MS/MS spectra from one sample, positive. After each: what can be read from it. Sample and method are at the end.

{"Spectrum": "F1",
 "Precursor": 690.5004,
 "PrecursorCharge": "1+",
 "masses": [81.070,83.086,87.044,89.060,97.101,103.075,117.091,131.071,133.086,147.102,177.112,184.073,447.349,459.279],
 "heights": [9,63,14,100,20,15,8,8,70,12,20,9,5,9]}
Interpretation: Ion C33H72NO13+, likely [M+NH4]+ of C33H68O13; structure open. Eluted at 508 s.
Possible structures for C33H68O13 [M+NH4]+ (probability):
- 11% OCCCCCCCCCCCOCCOCCOCCOCCOCCOCCOCCOCCOCCOCCOCCO (in silico)
- 89% none of these
Fragment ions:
- 81.070 C6H9+
- 83.086 C6H11+
- 87.044 C4H7O2+
- 89.060 C4H9O2+
- 97.101 C7H13+
- 103.075 C5H11O2+
- 117.091 C6H13O2+
- 131.071 C6H11O3+
- 133.086 C6H13O3+
- 147.102 C7H15O3+
- 177.112 C8H17O4+
- 459.279 C20H43O11+

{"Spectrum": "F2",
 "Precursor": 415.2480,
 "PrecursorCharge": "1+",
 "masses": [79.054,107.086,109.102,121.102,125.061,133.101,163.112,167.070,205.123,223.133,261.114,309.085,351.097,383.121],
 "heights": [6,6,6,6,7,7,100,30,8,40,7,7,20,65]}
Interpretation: Composition C25H35O5+; not identified further. Eluted at 512 s.
Fragment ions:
- 79.054 C6H7+
- 107.086 C8H11+
- 109.102 C8H13+
- 121.102 C9H13+
- 125.061 C7H9O2+
- 133.101 C10H13+
- 163.112 C11H15O+
- 167.070 C9H11O3+
- 205.123 C13H17O2+
- 223.133 C13H19O3+

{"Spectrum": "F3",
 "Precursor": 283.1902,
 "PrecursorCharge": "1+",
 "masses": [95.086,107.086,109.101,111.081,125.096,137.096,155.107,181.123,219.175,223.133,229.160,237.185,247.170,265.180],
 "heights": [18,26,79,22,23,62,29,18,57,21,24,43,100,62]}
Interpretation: Composition C16H27O4+; not identified further. Eluted at 518 s.
Fragment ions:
- 95.086 C7H11+
- 107.086 C8H11+
- 109.101 C8H13+
- 111.081 C7H11O+
- 125.096 C8H13O+
- 137.096 C9H13O+
- 155.107 C9H15O2+
- 181.123 C11H17O2+
- 219.175 C15H23O+ (loss of CH2O2 + H2O)
- 223.133 C13H19O3+ (loss of C3H8O)
- 229.160 C16H21O+ (loss of 3 H2O)
- 237.185 C15H25O2+ (loss of CH2O2)
- 247.170 C16H23O2+ (loss of 2 H2O)
- 265.180 C16H25O3+ (loss of H2O)

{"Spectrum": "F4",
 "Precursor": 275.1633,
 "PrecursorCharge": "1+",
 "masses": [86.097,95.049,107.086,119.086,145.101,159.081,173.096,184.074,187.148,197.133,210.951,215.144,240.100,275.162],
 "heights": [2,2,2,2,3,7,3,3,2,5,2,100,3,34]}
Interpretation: Composition C17H23O3+; not identified further. Eluted at 519 s.
Fragment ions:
- 159.081 C11H11O+
- 197.133 C15H17+ (loss of C2H6O3)
- 215.144 C15H19O+ (loss of C2H4O2)
- 275.162 C17H23O3+ (precursor)

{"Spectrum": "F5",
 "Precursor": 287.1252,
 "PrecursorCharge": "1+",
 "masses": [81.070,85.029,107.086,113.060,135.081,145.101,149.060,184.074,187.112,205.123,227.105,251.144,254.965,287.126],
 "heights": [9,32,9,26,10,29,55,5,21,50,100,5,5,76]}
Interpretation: Composition C15H20NaO4+; not identified further. Another ion of the same compound would help confirm this. Eluted at 520 s.
Fragment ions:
- 81.070 C6H9+
- 85.029 C4H5O2+
- 107.086 C8H11+
- 113.060 C6H9O2+
- 135.081 C9H11O+
- 145.101 C11H13+
- 149.060 C9H9O2+
- 187.112 C13H15O+
- 205.123 C13H17O2+ (loss of C2H3NaO2)
- 227.105 C13H16NaO2+ (loss of C2H4O2)
- 287.126 C15H20NaO4+ (precursor)

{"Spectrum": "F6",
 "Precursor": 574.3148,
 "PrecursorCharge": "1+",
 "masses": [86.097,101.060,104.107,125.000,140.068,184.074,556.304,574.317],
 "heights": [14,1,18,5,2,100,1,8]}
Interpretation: Composition C28H49NO9P+; not identified further. Eluted at 521 s.
Fragment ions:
- 86.097 C5H12N+
- 104.107 C5H14NO+
- 125.000 C2H6O4P+
- 184.074 C5H15NO4P+
- 574.317 C28H49NO9P+ (precursor)

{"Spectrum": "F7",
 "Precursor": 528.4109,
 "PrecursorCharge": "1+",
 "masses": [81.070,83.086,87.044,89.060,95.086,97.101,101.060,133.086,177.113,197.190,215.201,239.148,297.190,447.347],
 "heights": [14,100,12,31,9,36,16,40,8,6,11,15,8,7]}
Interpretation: Ion C26H58NO9+, likely [M+NH4]+ of C26H54O9; structure open. Class: Organooxygen compounds. Eluted at 534 s.
Fragment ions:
- 81.070 C6H9+
- 83.086 C6H11+
- 87.044 C4H7O2+
- 89.060 C4H9O2+
- 95.086 C7H11+
- 97.101 C7H13+
- 101.060 C5H9O2+
- 133.086 C6H13O3+
- 177.113 C8H17O4+
- 197.190 C13H25O+
- 215.201 C13H27O2+
- 239.148 C10H23O6+

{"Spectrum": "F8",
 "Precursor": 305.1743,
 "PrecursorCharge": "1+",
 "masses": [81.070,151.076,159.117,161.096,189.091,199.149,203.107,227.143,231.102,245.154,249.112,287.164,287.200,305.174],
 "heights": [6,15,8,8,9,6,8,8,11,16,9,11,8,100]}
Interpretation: Composition C18H25O4+; not identified further. Eluted at 534 s.
Fragment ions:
- 81.070 C6H9+
- 151.076 C9H11O2+
- 159.117 C12H15+
- 161.096 C11H13O+
- 189.091 C12H13O2+
- 199.149 C15H19+
- 203.107 C13H15O2+
- 227.143 C16H19O+ (loss of C2H6O3)
- 231.102 C14H15O3+ (loss of C4H10O)
- 245.154 C16H21O2+ (loss of C2H4O2)
- 249.112 C14H17O4+ (loss of C4H8)
- 287.164 C18H23O3+ (loss of H2O)
- 305.174 C18H25O4+ (precursor)

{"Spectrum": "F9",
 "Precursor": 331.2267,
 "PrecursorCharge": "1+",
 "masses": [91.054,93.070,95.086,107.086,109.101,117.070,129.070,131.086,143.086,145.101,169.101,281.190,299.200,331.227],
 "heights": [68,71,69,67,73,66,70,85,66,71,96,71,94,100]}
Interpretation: Composition C21H31O3+; not identified further. Eluted at 538 s.
Fragment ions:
- 91.054 C7H7+
- 93.070 C7H9+
- 95.086 C7H11+
- 107.086 C8H11+
- 109.101 C8H13+
- 117.070 C9H9+
- 129.070 C10H9+
- 131.086 C10H11+
- 143.086 C11H11+
- 145.101 C11H13+
- 169.101 C13H13+
- 281.190 C20H25O+ (loss of CH6O2)
- 299.200 C20H27O2+ (loss of CH4O)
- 331.227 C21H31O3+ (precursor)

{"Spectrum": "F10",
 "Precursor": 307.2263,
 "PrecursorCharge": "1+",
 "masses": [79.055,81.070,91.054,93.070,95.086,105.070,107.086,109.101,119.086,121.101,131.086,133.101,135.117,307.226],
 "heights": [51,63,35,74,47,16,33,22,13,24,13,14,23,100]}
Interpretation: Composition C19H31O3+; not identified further. Eluted at 538 s.
Fragment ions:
- 79.055 C6H7+
- 81.070 C6H9+
- 91.054 C7H7+
- 93.070 C7H9+
- 95.086 C7H11+
- 105.070 C8H9+
- 107.086 C8H11+
- 109.101 C8H13+
- 119.086 C9H11+
- 121.101 C9H13+
- 131.086 C10H11+
- 133.101 C10H13+
- 135.117 C10H15+
- 307.226 C19H31O3+ (precursor)

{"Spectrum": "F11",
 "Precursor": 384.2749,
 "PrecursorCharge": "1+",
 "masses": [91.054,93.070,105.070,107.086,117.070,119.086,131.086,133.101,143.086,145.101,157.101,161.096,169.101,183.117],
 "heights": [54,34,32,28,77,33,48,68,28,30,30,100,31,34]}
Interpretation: Composition C21H38NO5+; not identified further. Eluted at 538 s.
Fragment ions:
- 91.054 C7H7+
- 93.070 C7H9+
- 105.070 C8H9+
- 107.086 C8H11+
- 117.070 C9H9+
- 119.086 C9H11+
- 131.086 C10H11+
- 133.101 C10H13+
- 143.086 C11H11+
- 145.101 C11H13+
- 157.101 C12H13+
- 161.096 C11H13O+
- 169.101 C13H13+
- 183.117 C14H15+

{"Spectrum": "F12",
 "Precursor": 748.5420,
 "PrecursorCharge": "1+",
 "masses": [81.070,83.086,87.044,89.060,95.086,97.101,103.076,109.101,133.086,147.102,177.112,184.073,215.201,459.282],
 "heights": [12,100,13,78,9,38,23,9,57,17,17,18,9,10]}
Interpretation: Ion C36H78NO14+, likely [M+NH4]+ of C36H74O14; structure open. Class: Organooxygen compounds. Eluted at 541 s.
Fragment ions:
- 81.070 C6H9+
- 83.086 C6H11+
- 87.044 C4H7O2+
- 89.060 C4H9O2+
- 95.086 C7H11+
- 97.101 C7H13+
- 103.076 C5H11O2+
- 109.101 C8H13+
- 133.086 C6H13O3+
- 147.102 C7H15O3+
- 177.112 C8H17O4+
- 184.073 C9H12O4+•
- 215.201 C13H27O2+

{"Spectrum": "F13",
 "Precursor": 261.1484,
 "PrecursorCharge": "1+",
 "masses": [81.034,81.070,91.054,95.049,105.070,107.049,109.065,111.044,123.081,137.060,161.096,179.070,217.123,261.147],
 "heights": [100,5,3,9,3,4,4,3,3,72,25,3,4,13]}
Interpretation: Composition C16H21O3+; not identified further. Eluted at 542 s.
Fragment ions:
- 81.034 C5H5O+
- 81.070 C6H9+
- 95.049 C6H7O+
- 107.049 C7H7O+
- 109.065 C7H9O+
- 137.060 C8H9O2+
- 161.096 C11H13O+
- 217.123 C14H17O2+ (loss of C2H4O)
- 261.147 C16H21O3+ (precursor)

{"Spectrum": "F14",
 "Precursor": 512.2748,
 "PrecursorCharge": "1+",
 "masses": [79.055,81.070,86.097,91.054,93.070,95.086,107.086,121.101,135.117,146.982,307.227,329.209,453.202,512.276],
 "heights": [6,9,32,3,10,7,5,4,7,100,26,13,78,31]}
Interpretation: Composition C24H44NNaO7P+; not identified further. Class: Glycerophospholipids. Another ion of the same compound would help confirm this. Eluted at 543 s.
Fragment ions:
- 79.055 C6H7+
- 81.070 C6H9+
- 86.097 C5H12N+
- 93.070 C7H9+
- 95.086 C7H11+
- 107.086 C8H11+
- 135.117 C10H15+
- 146.982 C2H5NaO4P+
- 307.227 C19H31O3+
- 453.202 C21H35NaO7P+ (loss of C3H9N)
- 512.276 C24H44NNaO7P+ (precursor)

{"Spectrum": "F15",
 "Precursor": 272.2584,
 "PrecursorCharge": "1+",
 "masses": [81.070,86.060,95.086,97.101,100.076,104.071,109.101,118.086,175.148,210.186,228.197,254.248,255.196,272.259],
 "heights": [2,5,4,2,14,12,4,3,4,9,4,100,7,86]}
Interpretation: Ion C16H34NO2+, likely [M+H]+ of C16H33NO2; structure open. Eluted at 545 s.
Possible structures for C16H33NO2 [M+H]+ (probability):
- 11% CCCCCCCCCCCCN1CCOC(O)C1 (in silico)
- 89% none of these
Fragment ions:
- 86.060 C4H8NO+
- 95.086 C7H11+
- 100.076 C5H10NO+
- 104.071 C4H10NO2+
- 109.101 C8H13+
- 210.186 C13H24NO+ (loss of C3H10O)
- 228.197 C13H26NO2+ (loss of C3H8)
- 254.248 C16H32NO+ (loss of H2O)
- 272.259 C16H34NO2+ (precursor)

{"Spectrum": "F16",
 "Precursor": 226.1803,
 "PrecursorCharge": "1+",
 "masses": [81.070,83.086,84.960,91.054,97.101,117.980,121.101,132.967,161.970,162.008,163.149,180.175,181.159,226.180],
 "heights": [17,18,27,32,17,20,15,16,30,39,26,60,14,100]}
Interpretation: Composition C13H24NO2+; not identified further. Eluted at 546 s.
Possible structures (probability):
- 7% 13-amino-13-oxotridecanoic acid, NC(=O)CCCCCCCCCCCC(=O)O as [M+H-H2O]+ (in silico)
- 4% 12-cyanododecanoic acid, N#CCCCCCCCCCCCC(=O)O as [M+H]+
- 89% none of these
Fragment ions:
- 81.070 C6H9+
- 83.086 C6H11+
- 91.054 C7H7+
- 97.101 C7H13+
- 121.101 C9H13+
- 163.149 C12H19+ (loss of CH5NO2)
- 180.175 C12H22N+ (loss of CH2O2)
- 181.159 C12H21O+ (loss of CH3NO)
- 226.180 C13H24NO2+ (precursor)

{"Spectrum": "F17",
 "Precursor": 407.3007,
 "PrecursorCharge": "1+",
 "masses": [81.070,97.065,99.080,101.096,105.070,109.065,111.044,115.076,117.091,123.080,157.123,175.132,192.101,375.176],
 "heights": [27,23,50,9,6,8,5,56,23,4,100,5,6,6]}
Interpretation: Composition C21H43O7+; not identified further. Another ion of the same compound would help confirm this. Eluted at 554 s.
Fragment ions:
- 81.070 C6H9+
- 97.065 C6H9O+
- 99.080 C6H11O+
- 101.096 C6H13O+
- 105.070 C8H9+
- 109.065 C7H9O+
- 111.044 C6H7O2+
- 115.076 C6H11O2+
- 117.091 C6H13O2+
- 123.080 C8H11O+
- 157.123 C9H17O2+

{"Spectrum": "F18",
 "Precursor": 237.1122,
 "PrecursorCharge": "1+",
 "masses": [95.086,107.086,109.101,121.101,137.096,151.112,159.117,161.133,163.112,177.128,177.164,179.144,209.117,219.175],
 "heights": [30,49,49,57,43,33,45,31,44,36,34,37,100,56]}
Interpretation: Composition C13H17O4+; not identified further. Eluted at 556 s.
Fragment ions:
- 95.086 C7H11+
- 107.086 C8H11+
- 109.101 C8H13+
- 121.101 C9H13+
- 137.096 C9H13O+
- 151.112 C10H15O+ (loss of C3H2O3)
- 159.117 C12H15+ (loss of CH2O4)
- 163.112 C11H15O+ (loss of C2H2O3)
- 209.117 C12H17O3+ (loss of CO)

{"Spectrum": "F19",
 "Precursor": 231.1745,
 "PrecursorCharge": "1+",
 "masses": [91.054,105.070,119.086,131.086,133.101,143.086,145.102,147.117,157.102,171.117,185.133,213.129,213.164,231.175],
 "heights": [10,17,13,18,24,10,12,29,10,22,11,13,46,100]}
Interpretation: Composition C16H23O+; not identified further. Eluted at 560 s.
Fragment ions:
- 91.054 C7H7+
- 105.070 C8H9+
- 119.086 C9H11+
- 131.086 C10H11+
- 133.101 C10H13+ (loss of C6H10O)
- 143.086 C11H11+ (loss of C5H12O)
- 145.102 C11H13+ (loss of C5H10O)
- 147.117 C11H15+ (loss of C5H8O)
- 157.102 C12H13+ (loss of C4H10O)
- 171.117 C13H15+ (loss of C3H8O)
- 185.133 C14H17+ (loss of C2H6O)
- 213.164 C16H21+ (loss of H2O)
- 231.175 C16H23O+ (precursor)

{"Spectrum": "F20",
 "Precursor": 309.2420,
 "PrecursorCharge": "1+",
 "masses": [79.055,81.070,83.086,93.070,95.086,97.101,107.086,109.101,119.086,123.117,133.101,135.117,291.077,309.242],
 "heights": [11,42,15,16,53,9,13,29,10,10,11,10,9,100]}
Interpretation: Composition C19H33O3+; not identified further. Possibly formed in the source. Eluted at 562 s.
Fragment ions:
- 79.055 C6H7+
- 81.070 C6H9+
- 83.086 C6H11+
- 93.070 C7H9+
- 95.086 C7H11+
- 97.101 C7H13+
- 107.086 C8H11+
- 109.101 C8H13+
- 119.086 C9H11+
- 123.117 C9H15+
- 133.101 C10H13+
- 135.117 C10H15+
- 309.242 C19H33O3+ (precursor)

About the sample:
Source: Pseudo-nitzschia subpacifica
Mass spectrometer: Q-Exactive
Run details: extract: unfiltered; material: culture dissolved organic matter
Data set: Pseudonitzschia Metabolomes
